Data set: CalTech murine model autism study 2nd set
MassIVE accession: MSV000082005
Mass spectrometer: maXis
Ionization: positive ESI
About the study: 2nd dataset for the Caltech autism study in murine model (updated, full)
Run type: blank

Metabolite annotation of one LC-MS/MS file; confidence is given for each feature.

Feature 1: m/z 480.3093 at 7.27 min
83.087/4
128.063/4
141.074/4
149.132/4
216.066/4
225.045/4
242.278/4
243.296/4
265.251/6
285.197/5
304.996/4
308.289/5
339.291/100 = C21H39O3+
340.292/14
341.300/7
401.246/6 = C21H38O5P+ (C2H9NO2 lost)
417.233/4
480.305/16 = C23H47NO7P+ precursor
-> [M+H]+ of LPE 18:1, C23H46NO7P (rule-based lipid annotation).

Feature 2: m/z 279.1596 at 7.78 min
81.070/9 = C6H9+
95.049/5 = C6H7O+
99.046/5
107.085/4
109.101/5 = C8H13+
121.029/6 = C7H5O2+
149.024/100 = C8H5O3+
150.030/7
167.033/5 = C8H7O4+
205.082/9
214.091/4
221.190/5
223.097/4
239.240/4
258.315/5
263.229/6
276.153/5
279.158/6 = C16H23O4+ precursor
-> Likely formula C16H22O4 ([M+H]+, ion C16H23O4+). (p = 0.96).
Structure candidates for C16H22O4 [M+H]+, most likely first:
Diisobutyl phthalate, CC(C)COC(=O)c1ccccc1C(=O)OCC(C)C, p=4%
Dibutyl phthalate, CCCCOC(=O)c1ccccc1C(=O)OCCCC, p=4%
Octyl hydrogen phthalate, CCCCCCCCOC(=O)c1ccccc1C(=O)O, p=3%
not listed, p=89%

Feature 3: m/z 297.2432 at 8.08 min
81.034/17 = C5H5O+
95.049/58 = C6H7O+
109.066/9 = C7H9O+
114.066/10
123.114/11
139.075/25 = C8H11O2+
153.090/40
154.094/11
157.089/17
211.204/14
237.223/11 = C16H29O+ (C2H4O2 lost)
239.232/16
279.232/100 = C18H31O2+ (H2O lost)
280.238/24
281.236/9
295.221/16
295.265/9
297.242/82 = C18H33O3+ precursor
-> The ion is C18H33O3+. (p = 0.97)

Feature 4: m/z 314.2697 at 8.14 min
85.099/15
95.049/52 = C6H7O+
97.095/9
141.053/13
141.093/9
147.088/13
149.060/13
160.005/9
221.194/59
222.190/12
240.204/9
277.219/12
279.232/100 = C18H31O2+ (H2O + NH3 lost)
280.233/26
281.249/11
297.190/10
297.242/55 = C18H33O3+ (NH3 lost)
298.254/12
-> The ion is C18H36NO3+. (p = 0.97).
Structure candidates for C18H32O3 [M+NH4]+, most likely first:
3-oxo-2-pentyl-cyclopentaneoctanoic acid, CCCCCC1C(=O)CCC1CCCCCCCC(=O)O, p=29%
Rhizobialide, CCCCCCC(=O)CCCCCCCC1CCC(=O)O1, p=8%
not listed, p=63%

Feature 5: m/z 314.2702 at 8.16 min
81.068/7
83.084/6
91.053/7
95.050/37 = C6H7O+
99.048/9
147.121/5
149.060/10
153.095/5
155.108/5 = C9H15O2+
163.147/7 = C12H19+
221.188/26
272.133/5
279.232/100 = C18H31O2+ (H2O + NH3 lost)
280.236/20
281.241/8
295.213/7
297.243/47 = C18H33O3+ (NH3 lost)
298.248/14
-> The ion is C18H36NO3+. (p = 0.97).
Structure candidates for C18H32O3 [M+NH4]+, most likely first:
3-oxo-2-pentyl-cyclopentaneoctanoic acid, CCCCCC1C(=O)CCC1CCCCCCCC(=O)O, p=15%
Rhizobialide, CCCCCCC(=O)CCCCCCCC1CCC(=O)O1, p=3%
not listed, p=82%

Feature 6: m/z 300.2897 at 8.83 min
95.083/5
97.101/5 = C7H13+
111.079/5
113.131/6 = C8H17+
125.133/5 = C9H17+
137.127/4
138.105/6
163.150/5
205.194/5
257.245/7
265.251/6 = C18H33O+ (H2O + NH3 lost)
283.214/4
283.263/100 = C18H35O2+ (NH3 lost)
284.179/5
284.268/21
285.270/5
298.140/7
298.247/10
-> The ion is C18H38NO2+. (p = 0.98)

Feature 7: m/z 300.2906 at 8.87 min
83.084/7
84.087/7
99.116/12 = C7H15+
107.091/9
109.095/9
165.084/7
193.081/12
195.175/7
214.917/7
235.247/11
243.122/8
247.242/7 = C18H31+ (2 H2O + NH3 lost)
263.242/7
265.253/10 = C18H33O+ (H2O + NH3 lost)
267.108/9
283.262/100 = C18H35O2+ (NH3 lost)
284.275/21
298.348/8
-> The ion is C18H38NO2+. (p = 1.00)

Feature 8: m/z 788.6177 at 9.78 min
121.079/2
125.003/5
184.073/100 = C5H15NO4P+
185.077/6
186.075/3
312.026/2
459.201/2
605.544/5
640.831/2
710.632/2
712.220/2
786.437/2
788.616/32 = C44H87NO8P+ precursor
-> Level 3: PC 36:1 | C44H86NO8P | [M+H]+. Only the total of carbons and double bonds is known.

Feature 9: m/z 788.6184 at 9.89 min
125.002/4
175.157/2
184.075/100 = C5H15NO4P+
184.112/2
185.078/2
352.292/2
405.272/5
440.230/2
459.289/4
482.285/2
526.314/2
605.549/11 = C39H73O4+
747.938/5
786.590/2
788.622/38 = C44H87NO8P+ precursor
-> Fragments are those of a phosphatidylcholine. Mass fits PC 36:1, C44H86NO8P, as [M+H]+. Only the total of carbons and double bonds is known.

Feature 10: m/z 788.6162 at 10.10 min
121.026/3
125.000/5 = C2H6O4P+
184.074/100 = C5H15NO4P+
185.078/8
265.276/3
341.304/3
480.250/2
605.543/9
606.567/3
631.343/3
647.370/3
788.614/42 = C44H87NO8P+ precursor
-> Fragments are those of a phosphatidylcholine. Mass fits PC 36:1, C44H86NO8P, as [M+H]+.

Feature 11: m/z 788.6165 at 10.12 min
112.022/3
125.004/4
138.051/2
184.074/100 = C5H15NO4P+
198.156/3
264.264/3
270.876/2
430.268/2
445.223/3
455.308/3
504.290/2
524.379/2
548.353/2
605.548/7 = C39H73O4+
606.552/2
744.521/2
786.496/3
788.615/64 = C44H87NO8P+ precursor
-> Lipid: PC 36:1 (C44H86NO8P, [M+H]+).

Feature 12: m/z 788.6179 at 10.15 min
124.998/2
184.037/3
184.074/100 = C5H15NO4P+
185.077/4
358.266/2
387.261/2
605.549/4
642.835/3
747.911/2
786.600/3
788.620/27 = C44H87NO8P+ precursor
-> PC 36:1, C44H86NO8P, [M+H]+; phosphatidylcholine by its class-specific fragments. Sum composition; the individual chains are not resolved.

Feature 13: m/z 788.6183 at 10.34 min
86.098/3
93.984/2
125.001/2
184.074/100 = C5H15NO4P+
185.077/6
256.128/2
264.280/3
290.288/2
381.291/4
605.547/6
606.552/4
776.427/2
785.313/3
785.571/3
788.620/28 = C44H87NO8P+ precursor
-> PC 36:1, C44H86NO8P, [M+H]+; phosphatidylcholine by its class-specific fragments.

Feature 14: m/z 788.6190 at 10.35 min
124.998/3
183.071/2
184.074/100 = C5H15NO4P+
185.078/6
186.080/2
366.144/3
381.305/3
455.318/2
605.552/7 = C39H73O4+
606.558/3
682.543/2
785.580/3
788.617/44 = C44H87NO8P+ precursor
-> [M+H]+ of PC 36:1, C44H86NO8P (rule-based lipid annotation). Sum composition; the individual chains are not resolved.

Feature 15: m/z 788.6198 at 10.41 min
121.030/3
124.990/2
131.087/2
138.060/2
184.073/100 = C5H15NO4P+
185.079/8
186.084/3
366.135/3
454.307/2
457.304/2
511.222/2
605.551/13 = C39H73O4+
606.564/4
768.975/3
786.167/2
786.521/3
788.613/47 = C44H87NO8P+ precursor
-> Level 3: PC 36:1 | C44H86NO8P | [M+H]+.

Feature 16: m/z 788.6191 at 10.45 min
184.074/100 = C5H15NO4P+
185.077/13
197.039/3
264.258/3
443.212/2
603.550/2
605.558/7
606.554/3
786.645/3
788.618/35 = C44H87NO8P+ precursor
-> Level 3: PC 36:1 | C44H86NO8P | [M+H]+.

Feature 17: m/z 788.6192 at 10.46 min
124.999/5 = C2H6O4P+
184.074/100 = C5H15NO4P+
185.078/4
605.551/5 = C39H73O4+
607.574/2
788.616/15 = C44H87NO8P+ precursor
-> Lipid: PC 36:1 (C44H86NO8P, [M+H]+).

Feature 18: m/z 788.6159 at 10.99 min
153.127/2
184.074/100 = C5H15NO4P+
185.078/4
308.294/2
516.977/2
605.551/6 = C39H73O4+
785.522/3
786.172/3
788.619/35 = C44H87NO8P+ precursor
-> PC 36:1, C44H86NO8P, [M+H]+; phosphatidylcholine by its class-specific fragments. Only the total of carbons and double bonds is known.

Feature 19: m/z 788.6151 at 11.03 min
86.094/2
124.998/3
150.835/2
184.072/100 = C5H15NO4P+
185.078/3
265.253/2
605.547/9
647.370/2
785.584/3
786.609/3
788.618/36 = C44H87NO8P+ precursor
-> phosphatidylcholine; PC 36:1; C44H86NO8P; [M+H]+.

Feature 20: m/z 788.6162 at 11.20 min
125.001/3
184.073/100 = C5H15NO4P+
185.079/5
186.078/2
605.555/9
606.555/5 = C35H77NO4P+
788.615/36 = C44H87NO8P+ precursor
-> Lipid: PC 36:1 (C44H86NO8P, [M+H]+). Only the total of carbons and double bonds is known.

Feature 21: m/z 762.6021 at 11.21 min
124.998/2
184.074/100 = C5H15NO4P+
185.074/6
186.078/2
204.091/2
282.283/3
577.523/3
760.487/3
760.583/11
762.603/34 = C42H85NO8P+ precursor
-> Level 3: PC 34:0 | C42H84NO8P | [M+H]+. Only the total of carbons and double bonds is known.

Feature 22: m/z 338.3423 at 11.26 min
81.070/2 = C6H9+
83.085/3 = C6H11+
95.086/2 = C7H11+
97.102/2 = C7H13+
100.075/2 = C5H10NO+
109.103/1
121.101/1 = C9H13+
128.106/2 = C7H14NO+
135.118/4 = C10H15+
139.112/1 = C9H15O+
142.121/2
170.157/2
212.203/1 = C13H26NO+
240.232/2 = C15H30NO+ (C7H14 lost)
303.309/4
321.316/11 = C22H41O+ (NH3 lost)
322.317/3
338.343/100 = C22H44NO+ precursor
-> Likely formula C22H43NO ([M+H]+, ion C22H44NO+). Likely class: Fatty Acyls. (p = 0.91)

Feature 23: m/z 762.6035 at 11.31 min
184.041/3
184.074/100 = C5H15NO4P+
185.076/8
758.533/10
759.018/12
759.518/4
760.580/13
762.601/32 = C42H85NO8P+ precursor
-> phosphatidylcholine; PC 34:0; C42H84NO8P; [M+H]+.

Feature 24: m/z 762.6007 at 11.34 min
125.001/3
184.074/100 = C5H15NO4P+
185.077/5
186.076/2
393.297/5
579.539/2
623.503/2
758.520/15
759.023/21
759.528/7
760.585/17
762.601/33 = C42H85NO8P+ precursor
-> Level 3: PC 34:0 | C42H84NO8P | [M+H]+.

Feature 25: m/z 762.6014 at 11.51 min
125.001/6 = C2H6O4P+
184.073/100 = C5H15NO4P+
185.074/7
233.173/2
280.264/3
385.286/3
577.517/4
735.551/2
758.515/6
759.012/8
759.520/4
760.579/11
762.600/40 = C42H85NO8P+ precursor
-> [M+H]+ of PC 34:0, C42H84NO8P (rule-based lipid annotation).

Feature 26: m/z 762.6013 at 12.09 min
96.923/2
124.999/7 = C2H6O4P+
175.128/3
184.043/5
184.074/100 = C5H15NO4P+
185.076/2
186.080/3
264.279/2
283.285/3
359.878/3
385.274/3
506.366/2
579.531/3
722.034/4
758.500/3
759.019/3
760.599/8
762.601/17 = C42H85NO8P+ precursor
-> PC 34:0, C42H84NO8P, [M+H]+; phosphatidylcholine by its class-specific fragments. Sum composition; the individual chains are not resolved.

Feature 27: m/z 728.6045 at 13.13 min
252.268/15 = C17H34N+
264.270/100 = C18H34N+
265.272/20
282.282/13
284.299/5
497.379/5
530.526/6 = C36H68NO+
548.541/43 = C36H70NO2+
549.545/13
550.548/5
566.558/7
567.555/5 = C40H71O+
685.435/6
710.591/50 = C42H80NO7+ (H2O lost)
711.597/21
712.595/10
725.503/9
728.596/5 = C42H82NO8+ precursor
-> Lipid: HexCer 18:1;O2/18:0 (C42H81NO8, [M+H]+). Double-bond positions are not determined.

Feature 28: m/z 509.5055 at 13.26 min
226.221/8
227.221/5
239.069/3
253.269/6
254.250/82 = C16H32NO+
255.254/15
271.273/14 = C16H35N2O+
281.299/14
282.279/100 = C18H36NO+
283.281/16
299.307/15 = C18H39N2O+
309.325/5 = C20H41N2+
310.313/10 = C20H40NO+
462.211/5
506.291/4
507.282/5
507.340/6
509.505/89 = C32H65N2O2+ precursor
-> Likely formula C32H64N2O2 ([M+H]+, ion C32H65N2O2+). Likely class: Fatty Acyls. (p = 0.92).
Structure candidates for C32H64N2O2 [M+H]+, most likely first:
N-[2-(tetradecanoylamino)ethyl]hexadecanamide, CCCCCCCCCCCCCCCC(=O)NCCNC(=O)CCCCCCCCCCCCC, p=50%
not listed, p=50%

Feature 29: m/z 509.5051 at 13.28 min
80.947/2
177.110/2
213.132/2
226.220/4
239.844/2
253.265/8 = C16H33N2+
254.198/2
254.250/91 = C16H32NO+
255.250/14
271.276/13 = C16H35N2O+
281.297/20 = C18H37N2+
282.280/86 = C18H36NO+
283.283/8
299.306/20 = C18H39N2O+
300.313/4
310.310/9 = C20H40NO+
311.316/3
509.506/100 = C32H65N2O2+ precursor
-> Likely formula C32H64N2O2 ([M+H]+, ion C32H65N2O2+). Likely class: Fatty Acyls. (p = 0.94).
Structure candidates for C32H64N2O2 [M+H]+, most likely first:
N-[2-(tetradecanoylamino)ethyl]hexadecanamide, CCCCCCCCCCCCCCCC(=O)NCCNC(=O)CCCCCCCCCCCCC, p=50%
not listed, p=50%
